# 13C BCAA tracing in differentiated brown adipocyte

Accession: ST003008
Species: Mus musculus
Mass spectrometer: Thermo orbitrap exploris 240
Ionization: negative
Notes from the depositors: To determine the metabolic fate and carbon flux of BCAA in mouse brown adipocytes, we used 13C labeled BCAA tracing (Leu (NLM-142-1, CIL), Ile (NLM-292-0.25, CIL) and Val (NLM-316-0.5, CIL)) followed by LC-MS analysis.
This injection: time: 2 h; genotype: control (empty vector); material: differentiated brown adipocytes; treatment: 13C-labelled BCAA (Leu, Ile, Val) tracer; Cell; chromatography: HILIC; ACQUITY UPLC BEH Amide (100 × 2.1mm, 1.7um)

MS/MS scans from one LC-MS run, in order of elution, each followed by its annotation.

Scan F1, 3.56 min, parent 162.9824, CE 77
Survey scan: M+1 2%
118.993  999 "C2F5-",
85.030  63,
59.014  40,
119.025  31
Interpretation: PFPrA, O=C(O)C(F)(F)C(F)(F)F; C3HF5O2, [M-H]-. No standard was run. Class: Alkyl halides. (p = 0.93).
Candidates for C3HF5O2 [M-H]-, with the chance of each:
  PFPrA, O=C(O)C(F)(F)C(F)(F)F: 0.93
  not listed: 0.07

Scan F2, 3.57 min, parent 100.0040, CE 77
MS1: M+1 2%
41.999  999 "CNO-",
100.004  958 "C3H2NO3- precursor",
56.014  150 "C2H2NO-",
72.993  92 "C2HO3-",
94.936  64
Interpretation: Ion C3H2NO3-, likely [M-H]- of C3H3NO3; structure open. (p = 0.99).
Candidates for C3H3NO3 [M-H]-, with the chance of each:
  4-hydroxy-2H-1,2-oxazol-5-one, O=c1o[nH]cc1O: 0.11
  2,4-Oxazolidinedione, O=C1COC(=O)N1: 0.07
  1,3-oxazolidine-2,5-dione, O=C1CNC(=O)O1: 0.05
  O=c1cc(O)[nH]o1 (in silico): 0.04
  not listed: 0.73

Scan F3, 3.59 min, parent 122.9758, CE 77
79.957  999,
122.976  922 "C2H3O4S- precursor",
94.981  489 "CH3O3S-",
67.030  36
Interpretation: Ion C2H3O4S-, likely [M-H]- of C2H4O4S; structure open. Class: Organic sulfonic acids and derivatives. (p = 1.00).
Candidates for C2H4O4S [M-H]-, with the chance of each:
  Sulfoacetaldehyde, O=CCS(=O)(=O)O: 0.48
  oxirane-2-sulfonic acid, O=S(=O)(O)C1CO1: 0.04
  not listed: 0.48

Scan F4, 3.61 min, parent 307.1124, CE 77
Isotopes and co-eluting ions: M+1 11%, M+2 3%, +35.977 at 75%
229.135  999 "C14H17N2O-",
98.025  715 "C4H4NO2-",
233.093  192 "C12H13N2O3-",
115.052  166 "C4H7N2O2-",
137.072  92 "C7H9N2O-",
117.035  71 "C8H5O-",
134.061  55 "C8H8NO-",
82.017  46,
277.937  45,
137.169  43
Interpretation: Composition C15H19N2O3S-; not identified further. Class: Carboxylic acids and derivatives. (p = 0.93)

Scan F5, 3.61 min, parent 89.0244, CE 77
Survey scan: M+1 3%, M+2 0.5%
89.024  999 "C3H5O3- precursor",
43.019  177 "C2H3O-",
41.003  41 "C2HO-",
71.014  12 "C3H3O2-",
87.009  8,
59.014  6
Interpretation: Composition C3H5O3-; not identified further. (p = 1.00)

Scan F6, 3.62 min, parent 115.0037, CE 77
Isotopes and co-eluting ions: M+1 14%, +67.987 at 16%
71.014  999 "C3H3O2-",
115.004  260 "C4H3O4- precursor",
41.003  100 "C2HO-",
87.009  82 "C3H3O3-",
68.996  82,
44.998  73 "CHO2-",
43.019  69 "C2H3O-",
71.050  44
Interpretation: Composition C4H3O4-; not identified further. (p = 1.00)

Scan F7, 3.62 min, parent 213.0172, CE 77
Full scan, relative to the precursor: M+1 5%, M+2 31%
129.019  999 "C5H5O4-",
168.990  622,
213.017  593 "C6H10ClO6- precursor",
99.009  462 "C4H3O3-",
87.009  397 "C3H3O3-",
197.992  365,
71.014  305 "C3H3O2-",
117.019  276 "C4H5O4-",
61.031  212,
60.090  205
Interpretation: Composition C6H10ClO6-; not identified further. (p = 0.95).
Candidates, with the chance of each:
  2-chloro-2,3,4,5,6-pentahydroxyhexanal, O=CC(O)(Cl)C(O)C(O)C(O)CO as [M-H]-: 0.08
  Glucosone, O=CC(=O)C(O)C(O)C(O)CO as [M+Cl]-: 0.05
  4-chloro-6-(hydroxymethyl)oxane-2,3,4,5-tetrol, OCC1OC(O)C(O)C(O)(Cl)C1O as [M-H]-: 0.05
  5-chloro-6-(hydroxymethyl)oxane-2,3,4,5-tetrol, OCC1OC(O)C(O)C(O)C1(O)Cl as [M-H]-: 0.05
  not listed: 0.77

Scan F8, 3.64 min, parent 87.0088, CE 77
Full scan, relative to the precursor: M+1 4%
87.009  999 "C3H3O3- precursor",
59.014  42 "C2H3O2-",
41.003  34 "C2HO-",
68.957  21
Interpretation: Composition C3H3O3-; not identified further. (p = 1.00)

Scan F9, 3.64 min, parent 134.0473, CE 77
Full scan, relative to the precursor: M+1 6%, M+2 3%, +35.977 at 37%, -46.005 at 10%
134.047  999 "C5H4N5- precursor",
107.036  123 "C4H3N4-",
99.926  42,
92.026  32 "C4H2N3-",
65.015  24 "C3HN2-",
68.025  8
Interpretation: Composition C5H4N5-; not identified further. (p = 1.00)

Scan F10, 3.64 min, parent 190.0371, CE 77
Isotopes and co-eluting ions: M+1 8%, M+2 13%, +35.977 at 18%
190.037  999 "C7H4N5O2- precursor",
147.031  780,
119.036  163 "C5H3N4-",
66.010  112,
148.015  105,
146.025  64,
92.025  39 "C4H2N3-",
50.004  37 "C3N-",
68.014  32,
67.030  30
Interpretation: Ion C7H4N5O2-, likely [M-H]- of C7H5N5O2; structure open. Class: Pteridines and derivatives. (p = 0.97).
Candidates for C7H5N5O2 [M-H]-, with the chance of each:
  2-amino-4-oxo-1H-pteridine-6-carbaldehyde, Nc1nc(=O)c2nc(C=O)cnc2[nH]1: 0.35
  7-amino-8H-pyrazino[2,3-e][1,3]diazepine-5,9-dione, Nc1nc(=O)c2nccnc2c(=O)[nH]1: 0.09
  ADG, NC(=O)C1=C2C(=O)N=C(N)N=C2N=C1: 0.04
  2-amino-7-methylpteridine-4,6-dione, CC1=NC2=NC(N)=NC(=O)C2=NC1=O: 0.04
  not listed: 0.48

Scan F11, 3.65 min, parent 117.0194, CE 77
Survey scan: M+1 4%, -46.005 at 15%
73.030  999 "C3H5O2-",
117.019  390 "C4H5O4- precursor",
59.014  362 "C2H3O2-",
99.926  97,
43.019  92 "C2H3O-",
71.014  82 "C3H3O2-",
99.009  69 "C4H3O3-",
72.017  55,
41.003  34
Interpretation: Composition C4H5O4-; not identified further. (p = 1.00)

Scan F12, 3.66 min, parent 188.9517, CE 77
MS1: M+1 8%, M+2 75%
144.962  999 "C6H3Cl2-",
59.014  195,
147.031  91,
145.041  91,
65.910  63
Interpretation: Ion C7H3Cl2O2-, likely [M-H]- of C7H4Cl2O2; structure open. Class: Benzene and substituted derivatives. (p = 0.99).
Candidates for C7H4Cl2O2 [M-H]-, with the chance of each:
  2,4-Dichlorobenzoic acid, O=C(O)c1ccc(Cl)cc1Cl: 0.48
  2,6-dichlorobenzoic acid, O=C(O)c1c(Cl)cccc1Cl: 0.14
  2,5-dichlorobenzoic acid, O=C(O)c1cc(Cl)ccc1Cl: 0.11
  2,3-dichlorobenzoic acid, O=C(O)c1cccc(Cl)c1Cl: 0.05
  3,4-dichlorobenzoic acid, O=C(O)c1ccc(Cl)c(Cl)c1: 0.04
  not listed: 0.18

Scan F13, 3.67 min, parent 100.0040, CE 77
100.004  999 "C3H2NO3- precursor",
41.999  809 "CNO-",
72.993  146 "C2HO3-",
56.014  127 "C2H2NO-",
57.965  66
Interpretation: Ion C3H2NO3-, likely [M-H]- of C3H3NO3; structure open. (p = 0.99).
Candidates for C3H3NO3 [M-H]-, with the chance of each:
  4-hydroxy-2H-1,2-oxazol-5-one, O=c1o[nH]cc1O: 0.11
  2,4-Oxazolidinedione, O=C1COC(=O)N1: 0.07
  1,3-oxazolidine-2,5-dione, O=C1CNC(=O)O1: 0.05
  O=c1cc(O)[nH]o1 (in silico): 0.04
  not listed: 0.73

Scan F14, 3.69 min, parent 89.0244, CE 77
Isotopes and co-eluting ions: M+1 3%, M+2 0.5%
89.024  999 "C3H5O3- precursor",
43.019  160 "C2H3O-",
41.003  32 "C2HO-",
71.014  13 "C3H3O2-",
87.009  7,
59.014  6
Interpretation: Composition C3H5O3-; not identified further. (p = 1.00)

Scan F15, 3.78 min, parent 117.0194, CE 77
59.014  999 "C2H3O2-",
73.030  401 "C3H5O2-",
99.926  306,
71.014  182 "C3H3O2-",
117.019  159 "C4H5O4- precursor",
43.019  113 "C2H3O-",
72.017  84,
41.003  77 "C2HO-",
44.998  35
Interpretation: Composition C4H5O4-; not identified further. (p = 1.00)

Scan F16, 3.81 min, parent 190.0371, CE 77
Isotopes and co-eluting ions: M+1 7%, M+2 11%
190.037  999 "C7H4N5O2- precursor",
147.031  932,
119.036  141 "C5H3N4-",
148.015  131,
66.010  98,
144.021  95,
50.004  59 "C3N-",
144.866  57,
92.026  47 "C4H2N3-",
65.015  39 "C3HN2-"
Interpretation: Ion C7H4N5O2-, likely [M-H]- of C7H5N5O2; structure open. Class: Pteridines and derivatives. (p = 0.98).
Candidates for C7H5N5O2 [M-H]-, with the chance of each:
  2-amino-4-oxo-1H-pteridine-6-carbaldehyde, Nc1nc(=O)c2nc(C=O)cnc2[nH]1: 0.35
  7-amino-8H-pyrazino[2,3-e][1,3]diazepine-5,9-dione, Nc1nc(=O)c2nccnc2c(=O)[nH]1: 0.09
  ADG, NC(=O)C1=C2C(=O)N=C(N)N=C2N=C1: 0.04
  2-amino-7-methylpteridine-4,6-dione, CC1=NC2=NC(N)=NC(=O)C2=NC1=O: 0.04
  not listed: 0.48

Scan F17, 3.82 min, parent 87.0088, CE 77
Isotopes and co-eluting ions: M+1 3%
87.009  999 "C3H3O3- precursor",
41.003  125 "C2HO-",
72.993  33 "C2HO3-",
59.014  26 "C2H3O2-",
41.998  23,
50.062  13
Interpretation: Composition C3H3O3-; not identified further. (p = 1.00)

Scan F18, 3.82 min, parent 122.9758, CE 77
79.957  999,
122.976  947 "C2H3O4S- precursor",
94.981  451 "CH3O3S-"
Interpretation: Ion C2H3O4S-, likely [M-H]- of C2H4O4S; structure open. Class: Organic sulfonic acids and derivatives. (p = 1.00).
Candidates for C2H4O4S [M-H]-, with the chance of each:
  Sulfoacetaldehyde, O=CCS(=O)(=O)O: 0.48
  oxirane-2-sulfonic acid, O=S(=O)(O)C1CO1: 0.04
  not listed: 0.48

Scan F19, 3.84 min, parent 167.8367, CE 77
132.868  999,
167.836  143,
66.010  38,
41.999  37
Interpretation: Not annotated.

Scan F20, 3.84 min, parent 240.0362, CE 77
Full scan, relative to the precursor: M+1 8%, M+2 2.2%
61.988  999,
98.025  311 "C4H4NO2-",
59.014  218 "C2H3O2-",
98.021  57,
159.035  55,
64.022  51,
93.974  49
Interpretation: Ion formula probably C6H10NO9-. (p = 0.51)

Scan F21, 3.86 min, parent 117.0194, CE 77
59.014  999 "C2H3O2-",
73.030  870 "C3H5O2-",
99.926  576,
72.017  443,
71.014  408 "C3H3O2-",
117.020  407 "C4H5O4- precursor",
43.019  370 "C2H3O-",
41.003  186 "C2HO-",
87.009  126 "C3H3O3-",
44.998  105 "CHO2-"
Interpretation: Composition C4H5O4-; not identified further. (p = 1.00)

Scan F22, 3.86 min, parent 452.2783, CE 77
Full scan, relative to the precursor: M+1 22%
255.233  999 "C16H31O2-",
78.959  278 "O3P-",
196.038  83 "C5H11NO5P-",
452.276  44 "C21H43NO7P- precursor",
227.202  33,
61.988  32
Interpretation: Fragments are those of a lysophosphatidylethanolamine. Mass fits LPE 16:0, C21H44NO7P, as [M-H]-. Branching and the place of the chain on the backbone are not determined.

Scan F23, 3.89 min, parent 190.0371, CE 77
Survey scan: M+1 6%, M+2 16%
190.037  999 "C7H4N5O2- precursor",
147.031  849,
119.036  172 "C5H3N4-",
148.015  114,
144.020  97,
66.010  89,
50.004  67 "C3N-",
65.015  45 "C3HN2-",
67.030  35,
144.866  35
Interpretation: Ion C7H4N5O2-, likely [M-H]- of C7H5N5O2; structure open. Class: Pteridines and derivatives. (p = 0.98).
Candidates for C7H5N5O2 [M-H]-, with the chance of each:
  2-amino-4-oxo-1H-pteridine-6-carbaldehyde, Nc1nc(=O)c2nc(C=O)cnc2[nH]1: 0.35
  7-amino-8H-pyrazino[2,3-e][1,3]diazepine-5,9-dione, Nc1nc(=O)c2nccnc2c(=O)[nH]1: 0.09
  ADG, NC(=O)C1=C2C(=O)N=C(N)N=C2N=C1: 0.04
  2-amino-7-methylpteridine-4,6-dione, CC1=NC2=NC(N)=NC(=O)C2=NC1=O: 0.04
  not listed: 0.48

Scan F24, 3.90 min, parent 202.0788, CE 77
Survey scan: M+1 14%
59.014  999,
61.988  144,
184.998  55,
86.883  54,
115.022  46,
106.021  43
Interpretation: Unknown.

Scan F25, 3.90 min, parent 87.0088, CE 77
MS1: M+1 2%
87.009  999 "C3H3O3- precursor",
41.003  148 "C2HO-",
59.014  32 "C2H3O2-",
41.999  31,
72.993  28 "C2HO3-",
44.998  23 "CHO2-",
67.076  15
Interpretation: Composition C3H3O3-; not identified further. (p = 1.00)

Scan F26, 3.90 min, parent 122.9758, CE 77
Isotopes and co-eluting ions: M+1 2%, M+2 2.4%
122.976  999 "C2H3O4S- precursor",
79.957  913,
94.981  471 "CH3O3S-",
67.030  32
Interpretation: Ion C2H3O4S-, likely [M-H]- of C2H4O4S; structure open. Class: Organic sulfonic acids and derivatives. (p = 1.00).
Candidates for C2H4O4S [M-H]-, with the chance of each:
  Sulfoacetaldehyde, O=CCS(=O)(=O)O: 0.48
  oxirane-2-sulfonic acid, O=S(=O)(O)C1CO1: 0.04
  not listed: 0.48

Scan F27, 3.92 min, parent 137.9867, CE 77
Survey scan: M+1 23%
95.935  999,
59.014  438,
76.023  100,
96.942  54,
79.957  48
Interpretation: Not annotated.

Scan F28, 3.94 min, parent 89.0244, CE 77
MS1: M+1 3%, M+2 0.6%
89.024  999 "C3H5O3- precursor",
43.019  167 "C2H3O-",
41.003  28 "C2HO-",
71.014  16 "C3H3O2-",
59.014  12 "C2H3O2-",
87.009  10
Interpretation: Composition C3H5O3-; not identified further. (p = 1.00)

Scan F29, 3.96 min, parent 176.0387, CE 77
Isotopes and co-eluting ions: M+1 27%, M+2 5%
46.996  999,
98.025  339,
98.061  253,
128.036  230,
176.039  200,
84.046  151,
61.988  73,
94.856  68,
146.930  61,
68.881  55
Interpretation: Unassigned.

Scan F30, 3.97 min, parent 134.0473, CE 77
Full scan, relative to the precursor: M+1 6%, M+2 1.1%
134.047  999 "C5H4N5- precursor",
107.036  109 "C4H3N4-",
92.025  34 "C4H2N3-",
65.015  28 "C3HN2-",
99.926  7,
68.025  5
Interpretation: Adenine, Nc1nc[nH]c2ncnc1-2; C5H5N5, [M-H]-. No standard was run. (p = 0.95).
Candidates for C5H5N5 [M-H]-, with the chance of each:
  Adenine, Nc1nc[nH]c2ncnc1-2: 0.95
  not listed: 0.05

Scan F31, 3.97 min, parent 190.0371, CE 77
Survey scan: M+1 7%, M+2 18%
190.037  999 "C7H4N5O2- precursor",
147.031  789,
46.996  180,
119.036  133 "C5H3N4-",
144.021  92,
148.015  87,
66.010  80,
148.044  74,
142.051  73,
50.004  57 "C3N-"
Interpretation: Ion C7H4N5O2-, likely [M-H]- of C7H5N5O2; structure open. Class: Pteridines and derivatives. (p = 0.96).
Candidates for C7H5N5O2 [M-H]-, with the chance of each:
  2-amino-4-oxo-1H-pteridine-6-carbaldehyde, Nc1nc(=O)c2nc(C=O)cnc2[nH]1: 0.35
  7-amino-8H-pyrazino[2,3-e][1,3]diazepine-5,9-dione, Nc1nc(=O)c2nccnc2c(=O)[nH]1: 0.09
  ADG, NC(=O)C1=C2C(=O)N=C(N)N=C2N=C1: 0.04
  2-amino-7-methylpteridine-4,6-dione, CC1=NC2=NC(N)=NC(=O)C2=NC1=O: 0.04
  not listed: 0.48

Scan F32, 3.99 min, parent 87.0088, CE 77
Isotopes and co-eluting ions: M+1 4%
87.009  999 "C3H3O3- precursor",
41.003  120 "C2HO-",
41.999  30,
72.993  26 "C2HO3-",
44.998  21 "CHO2-"
Interpretation: Composition C3H3O3-; not identified further. (p = 1.00)

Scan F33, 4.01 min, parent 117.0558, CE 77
73.030  999 "C3H5O2-",
72.017  810,
59.014  401 "C2H3O2-",
117.056  294 "C5H9O3- precursor",
73.021  238,
71.014  188 "C3H3O2-",
99.926  143,
42.007  134,
44.998  128 "CHO2-",
43.019  99 "C2H3O-"
Interpretation: Ion C5H9O3-, likely [M-H]- of C5H10O3; structure open. (p = 0.97).
Candidates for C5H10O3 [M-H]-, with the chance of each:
  3-Hydroxy-2-methyl-[S-(R,R)]-butanoic acid, CC(O)C(C)C(=O)O: 0.35
  3,4-dihydroxypentan-2-one, CC(=O)C(O)C(C)O: 0.11
  COC(=O)CC(C)O: 0.11
  1-ethenoxypropane-1,2-diol, C=COC(O)C(C)O: 0.05
  not listed: 0.38

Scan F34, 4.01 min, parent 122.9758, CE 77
122.976  999 "C2H3O4S- precursor",
79.957  971,
94.981  451 "CH3O3S-",
67.030  42,
59.014  34
Interpretation: Ion C2H3O4S-, likely [M-H]- of C2H4O4S; structure open. Class: Organic sulfonic acids and derivatives. (p = 0.99).
Candidates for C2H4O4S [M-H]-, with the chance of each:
  Sulfoacetaldehyde, O=CCS(=O)(=O)O: 0.48
  oxirane-2-sulfonic acid, O=S(=O)(O)C1CO1: 0.04
  not listed: 0.48

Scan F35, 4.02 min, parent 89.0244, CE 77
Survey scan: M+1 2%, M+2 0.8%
89.024  999 "C3H5O3- precursor",
43.019  177 "C2H3O-",
41.003  39 "C2HO-",
71.014  21 "C3H3O2-",
59.014  14 "C2H3O2-",
87.009  12
Interpretation: Composition C3H5O3-; not identified further. (p = 1.00)

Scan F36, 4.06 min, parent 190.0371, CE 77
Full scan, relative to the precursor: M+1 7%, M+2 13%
190.037  999 "C7H4N5O2- precursor",
147.031  860,
119.036  135 "C5H3N4-",
148.015  124,
144.866  112,
66.010  84,
144.020  81,
50.004  66 "C3N-",
92.025  60 "C4H2N3-",
61.988  46
Interpretation: Ion C7H4N5O2-, likely [M-H]- of C7H5N5O2; structure open. Class: Pteridines and derivatives. (p = 0.98).
Candidates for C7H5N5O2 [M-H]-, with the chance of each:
  2-amino-4-oxo-1H-pteridine-6-carbaldehyde, Nc1nc(=O)c2nc(C=O)cnc2[nH]1: 0.35
  7-amino-8H-pyrazino[2,3-e][1,3]diazepine-5,9-dione, Nc1nc(=O)c2nccnc2c(=O)[nH]1: 0.09
  ADG, NC(=O)C1=C2C(=O)N=C(N)N=C2N=C1: 0.04
  2-amino-7-methylpteridine-4,6-dione, CC1=NC2=NC(N)=NC(=O)C2=NC1=O: 0.04
  not listed: 0.48

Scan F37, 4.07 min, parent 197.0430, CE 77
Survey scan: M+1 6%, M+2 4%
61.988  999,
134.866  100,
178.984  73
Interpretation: Not annotated.

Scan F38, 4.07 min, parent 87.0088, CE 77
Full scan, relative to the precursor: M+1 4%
87.009  999 "C3H3O3- precursor",
41.003  133 "C2HO-",
59.014  30 "C2H3O2-",
82.884  20
Interpretation: Composition C3H3O3-; not identified further. (p = 1.00)
